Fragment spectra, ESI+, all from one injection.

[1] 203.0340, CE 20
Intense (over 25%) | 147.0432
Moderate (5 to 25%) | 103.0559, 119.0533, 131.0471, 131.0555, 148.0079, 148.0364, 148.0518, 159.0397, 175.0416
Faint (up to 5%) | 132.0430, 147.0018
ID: [M+H]+, C11H6O4, O=c1ccc2c(O)c3ccoc3cc2o1, Bergaptol [level 2]. (Phenylpropanoids and polyketides > Coumarins and derivatives). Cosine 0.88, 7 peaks. Retention 0.8 min.

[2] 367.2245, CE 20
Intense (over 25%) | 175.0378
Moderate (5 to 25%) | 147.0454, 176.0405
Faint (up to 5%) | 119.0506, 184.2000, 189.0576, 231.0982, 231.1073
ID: O-geranylosthenol, C24H30O3, [M+H]+, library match (level 2). SMILES CC(C)=CCCC(C)=CCOc1ccc2ccc(=O)oc2c1CC=C(C)C. Belongs to Lipids and lipid-like molecules > Prenol lipids. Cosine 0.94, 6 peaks. Retention 2.4 min.

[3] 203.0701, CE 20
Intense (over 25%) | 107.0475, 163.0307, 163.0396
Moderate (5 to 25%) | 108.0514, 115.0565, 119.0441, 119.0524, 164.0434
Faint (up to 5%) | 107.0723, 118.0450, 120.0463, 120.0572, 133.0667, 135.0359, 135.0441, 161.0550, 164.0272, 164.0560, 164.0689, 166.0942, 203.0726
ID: No confident match or formula. Retention 1.6 min.

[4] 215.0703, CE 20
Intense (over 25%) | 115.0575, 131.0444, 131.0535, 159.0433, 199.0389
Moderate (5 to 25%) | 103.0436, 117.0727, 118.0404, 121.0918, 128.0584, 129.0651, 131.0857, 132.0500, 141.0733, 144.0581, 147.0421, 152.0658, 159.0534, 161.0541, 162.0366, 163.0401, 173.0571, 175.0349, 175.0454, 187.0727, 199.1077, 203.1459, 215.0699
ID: No annotation. Retention 1.6 min.

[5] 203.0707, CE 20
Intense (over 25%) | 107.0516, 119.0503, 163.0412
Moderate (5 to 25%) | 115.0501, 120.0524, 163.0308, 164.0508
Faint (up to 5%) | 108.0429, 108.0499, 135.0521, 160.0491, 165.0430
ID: No confident match or formula. Retention 1.6 min.

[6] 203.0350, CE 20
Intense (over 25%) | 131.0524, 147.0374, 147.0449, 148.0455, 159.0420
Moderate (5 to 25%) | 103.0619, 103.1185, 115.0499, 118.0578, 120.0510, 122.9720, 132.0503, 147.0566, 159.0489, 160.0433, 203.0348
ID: Not annotated. Retention 0.9 min.

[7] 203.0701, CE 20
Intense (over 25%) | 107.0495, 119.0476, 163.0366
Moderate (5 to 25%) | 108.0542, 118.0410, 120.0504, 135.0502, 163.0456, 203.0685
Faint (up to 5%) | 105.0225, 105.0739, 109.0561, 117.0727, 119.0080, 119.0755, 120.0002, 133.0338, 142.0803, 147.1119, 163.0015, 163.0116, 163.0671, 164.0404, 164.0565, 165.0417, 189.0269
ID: No annotation. Retention 1.6 min.

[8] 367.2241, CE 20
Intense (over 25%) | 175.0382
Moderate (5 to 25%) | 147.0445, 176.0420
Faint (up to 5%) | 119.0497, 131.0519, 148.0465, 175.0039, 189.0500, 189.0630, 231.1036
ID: Neutral formula C24H30O3 ([M+H]+); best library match O-geranylosthenol, SMILES c1(CC=C(C)C)c(OCC=C(C)CCC=C(C)C)ccc2ccc(=O)oc12. (Lipids and lipid-like molecules > Prenol lipids). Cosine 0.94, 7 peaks. Retention 2.4 min.

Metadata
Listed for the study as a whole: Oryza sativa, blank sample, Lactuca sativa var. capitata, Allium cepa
Instrument: Waters Xevo G2 Q-Tof
Run details: tissue: pericarp; organism: Citrus sphaerocarpa; biomaterial provider: Hoshi University
Dataset: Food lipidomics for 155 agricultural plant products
